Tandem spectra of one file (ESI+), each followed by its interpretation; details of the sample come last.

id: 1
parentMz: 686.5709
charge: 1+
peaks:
- {x: 227.1796, rel: 3}
- {x: 293.2270, rel: 9, ion: "C22H29+"}
- {x: 311.2377, rel: 15, ion: "C22H31O+"}
- {x: 341.3053, rel: 100, ion: "C21H41O3+"}
- {x: 385.2744, rel: 23, ion: "C25H37O3+"}
- {x: 391.2849, rel: 2}
- {x: 616.5641, rel: 5, ion: "C40H74NO3+ (loss of C3H2O2)"}
- {x: 651.5354, rel: 18, ion: "C43H71O4+ (loss of H2O + NH3)"}
- {x: 669.5461, rel: 27, ion: "C43H73O5+ (loss of NH3)"}
- {x: 686.5716, rel: 80, ion: "C43H76NO5+ precursor"}
-> diacylglycerol; DG 18:0_22:6; C43H72O5; [M+NH4]+. Chain lengths come from the fragments; sn-positions and double-bond positions are open. Eluted at 7.9 min.

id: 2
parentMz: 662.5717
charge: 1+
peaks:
- {x: 189.1643, rel: 5, ion: "C14H21+"}
- {x: 203.1798, rel: 18, ion: "C15H23+"}
- {x: 259.2428, rel: 4, ion: "C19H31+"}
- {x: 269.2271, rel: 27, ion: "C20H29+"}
- {x: 287.2377, rel: 39, ion: "C20H31O+"}
- {x: 341.3054, rel: 100, ion: "C21H41O3+"}
- {x: 361.2747, rel: 47, ion: "C23H37O3+"}
- {x: 627.5354, rel: 47, ion: "C41H71O4+ (loss of H2O + NH3)"}
- {x: 645.5457, rel: 49, ion: "C41H73O5+ (loss of NH3)"}
- {x: 662.5723, rel: 52, ion: "C41H76NO5+ precursor"}
-> Level 3: DG 18:0_20:4 | C41H72O5 | [M+NH4]+. Chain lengths come from the fragments; sn-positions and double-bond positions are open. Eluted at 8.0 min.

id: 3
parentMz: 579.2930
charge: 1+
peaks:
- {x: 149.0232, rel: 21, ion: "C8H5O3+"}
- {x: 167.0352, rel: 2}
- {x: 279.1613, rel: 3}
- {x: 301.1417, rel: 100, ion: "C16H22NaO4+"}
- {x: 391.2856, rel: 14, ion: "C24H39O4+"}
- {x: 492.4012, rel: 2}
- {x: 579.2944, rel: 12, ion: "C32H44NaO8+ precursor"}
-> The ion is C32H44NaO8+. Likely class: Benzene and substituted derivatives. (p = 0.98). Eluted at 8.0 min.

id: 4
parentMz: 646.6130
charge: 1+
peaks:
- {x: 262.2540, rel: 28, ion: "C18H32N+"}
- {x: 264.2696, rel: 9, ion: "C18H34N+"}
- {x: 280.2654, rel: 4, ion: "C18H34NO+"}
- {x: 341.3047, rel: 3}
- {x: 602.5898, rel: 3}
- {x: 603.5363, rel: 5}
- {x: 610.5933, rel: 10, ion: "C42H76NO+ (loss of 2 H2O)"}
- {x: 628.6031, rel: 100, ion: "C42H78NO2+ (loss of H2O)"}
- {x: 643.5789, rel: 35}
- {x: 646.6104, rel: 34, ion: "C42H80NO3+ precursor"}
-> Likely formula C42H79NO3 ([M+H]+, ion C42H80NO3+). Likely class: Sphingolipids. (p = 0.96). Eluted at 8.0 min.

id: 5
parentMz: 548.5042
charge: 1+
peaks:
- {x: 107.0500, rel: 7, ion: "C7H7O+"}
- {x: 149.0601, rel: 35, ion: "C9H9O2+"}
- {x: 163.1118, rel: 6, ion: "C11H15O+"}
- {x: 167.0704, rel: 21, ion: "C9H11O3+"}
- {x: 205.1227, rel: 3}
- {x: 219.1746, rel: 3}
- {x: 419.3529, rel: 82, ion: "C27H47O3+"}
- {x: 475.4153, rel: 100, ion: "C31H55O3+ (loss of C4H11N)"}
- {x: 531.4773, rel: 13, ion: "C35H63O3+ (loss of NH3)"}
- {x: 548.5043, rel: 72, ion: "C35H66NO3+ precursor"}
-> The ion is C35H66NO3+. (p = 1.00). Eluted at 8.1 min.

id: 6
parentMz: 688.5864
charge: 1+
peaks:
- {x: 149.0597, rel: 13, ion: "C9H9O2+"}
- {x: 341.3049, rel: 14, ion: "C21H41O3+"}
- {x: 367.3204, rel: 9, ion: "C23H43O3+"}
- {x: 387.2898, rel: 8, ion: "C25H39O3+"}
- {x: 419.3535, rel: 81, ion: "C27H47O3+"}
- {x: 475.4152, rel: 100, ion: "C31H55O3+"}
- {x: 531.4783, rel: 9, ion: "C35H63O3+"}
- {x: 548.5046, rel: 76, ion: "C35H66NO3+"}
- {x: 653.5507, rel: 16, ion: "C43H73O4+ (loss of H2O + NH3)"}
- {x: 671.5619, rel: 21, ion: "C43H75O5+ (loss of NH3)"}
-> The ion is C43H78NO5+. Likely class: Glycerolipids. (p = 0.93). Eluted at 8.1 min.

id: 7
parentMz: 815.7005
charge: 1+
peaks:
- {x: 184.0737, rel: 26, ion: "C5H15NO4P+"}
- {x: 553.4602, rel: 1}
- {x: 619.6017, rel: 3, ion: "C41H79O3+"}
- {x: 760.5925, rel: 17}
- {x: 797.6889, rel: 1}
- {x: 813.0995, rel: 1}
- {x: 815.7012, rel: 100, ion: "C47H96N2O6P+ precursor"}
-> Level 3: SM 42:1;O2 | C47H95N2O6P | [M+H]+. Eluted at 8.2 min.

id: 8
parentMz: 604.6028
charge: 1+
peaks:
- {x: 264.2682, rel: 50, ion: "C18H34N+"}
- {x: 282.2790, rel: 6, ion: "C18H36NO+"}
- {x: 301.1404, rel: 26}
- {x: 313.2737, rel: 4}
- {x: 563.5427, rel: 6}
- {x: 579.5333, rel: 13}
- {x: 580.5346, rel: 8}
- {x: 580.6016, rel: 5}
- {x: 586.5912, rel: 8, ion: "C40H76NO+ (loss of H2O)"}
- {x: 604.6002, rel: 100, ion: "C40H78NO2+ precursor"}
-> The ion is C40H78NO2+. (p = 0.97). Eluted at 8.4 min.

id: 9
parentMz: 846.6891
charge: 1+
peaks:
- {x: 184.0719, rel: 16}
- {x: 307.2033, rel: 5, ion: "C15H32O4P+"}
- {x: 324.2281, rel: 8, ion: "C19H32O4+•"}
- {x: 324.2856, rel: 4}
- {x: 324.3252, rel: 14, ion: "C21H42NO+"}
- {x: 726.5596, rel: 5}
- {x: 726.6937, rel: 31}
- {x: 726.7219, rel: 6}
- {x: 788.6223, rel: 8, ion: "C44H87NO8P+ (loss of C4H10)"}
- {x: 846.6897, rel: 100, ion: "C48H97NO8P+ precursor"}
-> [M+H]+ of PC 40:0, C48H96NO8P (rule-based lipid annotation). Eluted at 8.6 min.

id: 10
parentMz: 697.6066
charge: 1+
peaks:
- {x: 59.0633, rel: 7}
- {x: 355.2857, rel: 8, ion: "C21H39O4+"}
- {x: 369.3004, rel: 11, ion: "C22H41O4+"}
- {x: 383.3151, rel: 47, ion: "C23H43O4+"}
- {x: 411.3481, rel: 10, ion: "C25H47O4+"}
- {x: 439.3785, rel: 16, ion: "C27H51O4+"}
- {x: 478.3898, rel: 37}
- {x: 551.5059, rel: 32, ion: "C35H67O4+"}
- {x: 582.5410, rel: 6}
- {x: 656.5811, rel: 100, ion: "C39H78NO6+ (loss of C2H3N)"}
-> The ion is C41H81N2O6+. This ion alone may not settle the call. (p = 0.94). Eluted at 8.7 min.

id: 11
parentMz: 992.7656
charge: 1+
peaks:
- {x: 301.1421, rel: 9, ion: "C18H21O4+"}
- {x: 439.3781, rel: 8, ion: "C27H51O4+"}
- {x: 467.4125, rel: 8, ion: "C29H55O4+"}
- {x: 495.4463, rel: 6, ion: "C34H57NO+•"}
- {x: 500.3761, rel: 4, ion: "C31H50NO4+"}
- {x: 523.4744, rel: 10}
- {x: 647.5003, rel: 15, ion: "C43H67O4+"}
- {x: 740.5626, rel: 6, ion: "C49H74NO4+"}
- {x: 740.6812, rel: 31, ion: "C45H90NO6+"}
- {x: 992.7711, rel: 100, ion: "C65H102NO6+ precursor"}
-> The ion is C65H102NO6+. Likely class: Glycerolipids. (p = 0.96). Eluted at 9.8 min.

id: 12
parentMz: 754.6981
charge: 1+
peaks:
- {x: 409.3841, rel: 7, ion: "C30H49+"}
- {x: 467.4091, rel: 3, ion: "C29H55O4+"}
- {x: 481.4221, rel: 24}
- {x: 495.4404, rel: 33, ion: "C31H59O4+"}
- {x: 509.4545, rel: 43, ion: "C32H61O4+"}
- {x: 523.4680, rel: 6}
- {x: 523.4861, rel: 4}
- {x: 537.4919, rel: 16, ion: "C34H65O4+"}
- {x: 613.5530, rel: 3}
- {x: 754.6892, rel: 100, ion: "C46H92NO6+ precursor"}
-> Best ion formula, uncertain: C46H92NO6+. Eluted at 9.8 min.

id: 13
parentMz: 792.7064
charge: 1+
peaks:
- {x: 317.1171, rel: 17}
- {x: 371.1638, rel: 12}
- {x: 519.4362, rel: 10}
- {x: 521.4532, rel: 26}
- {x: 547.4722, rel: 12, ion: "C35H63O4+"}
- {x: 549.4854, rel: 13, ion: "C35H65O4+"}
- {x: 551.5118, rel: 10}
- {x: 651.5351, rel: 75}
- {x: 734.5712, rel: 8}
- {x: 792.7150, rel: 100, ion: "C49H94NO6+ precursor"}
-> Lipid: TG 46:2 (C49H90O6, [M+NH4]+). Only the total of carbons and double bonds is known. Eluted at 9.9 min.

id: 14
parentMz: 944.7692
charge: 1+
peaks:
- {x: 313.2729, rel: 3, ion: "C19H37O3+"}
- {x: 549.4871, rel: 10, ion: "C35H65O4+"}
- {x: 599.5034, rel: 14, ion: "C39H67O4+"}
- {x: 621.4890, rel: 2, ion: "C41H65O4+"}
- {x: 623.5024, rel: 14, ion: "C41H67O4+"}
- {x: 671.5059, rel: 4, ion: "C45H67O4+"}
- {x: 768.7047, rel: 3}
- {x: 894.7561, rel: 34, ion: "C57H100NO6+ (loss of C4H2)"}
- {x: 927.7452, rel: 3, ion: "C61H99O6+ (loss of NH3)"}
- {x: 944.7712, rel: 100, ion: "C61H102NO6+ precursor"}
-> The ion is C61H102NO6+. Likely class: Glycerolipids. (p = 0.99). Eluted at 10.0 min.

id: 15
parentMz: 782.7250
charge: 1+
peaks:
- {x: 184.0743, rel: 3}
- {x: 481.4296, rel: 2}
- {x: 495.4435, rel: 5, ion: "C31H59O4+"}
- {x: 509.4549, rel: 41, ion: "C32H61O4+"}
- {x: 523.4698, rel: 36, ion: "C33H63O4+"}
- {x: 537.4871, rel: 32, ion: "C34H65O4+"}
- {x: 551.5009, rel: 6, ion: "C35H67O4+"}
- {x: 565.5174, rel: 3, ion: "C36H69O4+"}
- {x: 723.5093, rel: 2}
- {x: 782.7249, rel: 100, ion: "C48H96NO6+ precursor"}
-> Lipid: TG 45:0 (C48H92O6, [M+NH4]+). Sum composition; the individual chains are not resolved. Eluted at 10.1 min.

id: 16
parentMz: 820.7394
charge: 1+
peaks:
- {x: 509.4579, rel: 14, ion: "C32H61O4+"}
- {x: 521.4551, rel: 6, ion: "C33H61O4+"}
- {x: 523.4747, rel: 19, ion: "C33H63O4+"}
- {x: 537.4889, rel: 13, ion: "C34H65O4+"}
- {x: 547.4745, rel: 14, ion: "C35H63O4+"}
- {x: 549.4879, rel: 36, ion: "C35H65O4+"}
- {x: 575.5042, rel: 5, ion: "C37H67O4+"}
- {x: 782.5731, rel: 18}
- {x: 782.7263, rel: 43, ion: "C48H96NO6+ (loss of C3H2)"}
- {x: 820.7398, rel: 100, ion: "C51H98NO6+ precursor"}
-> The ion is C51H98NO6+. Likely class: Glycerolipids. (p = 0.99). Eluted at 10.2 min.

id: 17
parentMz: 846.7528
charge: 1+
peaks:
- {x: 523.4731, rel: 5, ion: "C33H63O4+"}
- {x: 547.4689, rel: 13}
- {x: 549.4874, rel: 18, ion: "C35H65O4+"}
- {x: 551.5008, rel: 10, ion: "C35H67O4+"}
- {x: 573.4879, rel: 21, ion: "C37H65O4+"}
- {x: 575.5025, rel: 19, ion: "C37H67O4+"}
- {x: 601.5207, rel: 4, ion: "C39H69O4+"}
- {x: 820.7415, rel: 26, ion: "C51H98NO6+ (loss of C2H2)"}
- {x: 829.7281, rel: 4, ion: "C53H97O6+ (loss of NH3)"}
- {x: 846.7553, rel: 100, ion: "C53H100NO6+ precursor"}
-> The ion is C53H100NO6+. Likely class: Glycerolipids. (p = 1.00). Eluted at 10.2 min.

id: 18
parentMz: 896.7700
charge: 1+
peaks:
- {x: 293.2264, rel: 2}
- {x: 311.2368, rel: 3, ion: "C22H31O+"}
- {x: 313.2737, rel: 2, ion: "C19H37O3+"}
- {x: 551.5020, rel: 49, ion: "C35H67O4+"}
- {x: 623.5027, rel: 22, ion: "C41H67O4+"}
- {x: 872.7666, rel: 3}
- {x: 877.7270, rel: 4}
- {x: 879.7430, rel: 8, ion: "C57H99O6+ (loss of NH3)"}
- {x: 893.9037, rel: 1}
- {x: 896.7673, rel: 100, ion: "C57H102NO6+ precursor"}
-> [M+NH4]+ of TG 54:6, C57H98O6 (rule-based lipid annotation). Eluted at 10.2 min.

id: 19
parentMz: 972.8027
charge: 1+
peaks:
- {x: 203.1791, rel: 1, ion: "C15H23+"}
- {x: 269.2249, rel: 1}
- {x: 341.3040, rel: 3, ion: "C21H41O3+"}
- {x: 627.5334, rel: 13, ion: "C41H71O4+"}
- {x: 651.5333, rel: 10, ion: "C43H71O4+"}
- {x: 671.5031, rel: 4, ion: "C45H67O4+"}
- {x: 937.7976, rel: 2}
- {x: 955.7746, rel: 3, ion: "C63H103O6+ (loss of NH3)"}
- {x: 963.8126, rel: 11}
- {x: 972.8001, rel: 100, ion: "C63H106NO6+ precursor"}
-> [M+NH4]+ of TG 60:10, C63H102O6 (rule-based lipid annotation). Eluted at 10.3 min.

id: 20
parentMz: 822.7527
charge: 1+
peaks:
- {x: 237.2218, rel: 1}
- {x: 313.2751, rel: 1}
- {x: 521.4534, rel: 2}
- {x: 523.4717, rel: 12, ion: "C33H63O4+"}
- {x: 549.4877, rel: 52, ion: "C35H65O4+"}
- {x: 551.5031, rel: 32, ion: "C35H67O4+"}
- {x: 563.5002, rel: 1}
- {x: 577.5200, rel: 11, ion: "C37H69O4+"}
- {x: 805.7279, rel: 1}
- {x: 822.7537, rel: 100, ion: "C51H100NO6+ precursor"}
-> Lipid: TG 48:1 (C51H96O6, [M+NH4]+). Sum composition; the individual chains are not resolved. Eluted at 10.3 min.

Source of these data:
Species: Mus musculus
Run details: method: QTOF positive mode; time: 1 year old; sex: female; material: retinal tissue; genotype: ABCA1/ABCG1 double knockout, macrophage specific (LysM Cre)
Data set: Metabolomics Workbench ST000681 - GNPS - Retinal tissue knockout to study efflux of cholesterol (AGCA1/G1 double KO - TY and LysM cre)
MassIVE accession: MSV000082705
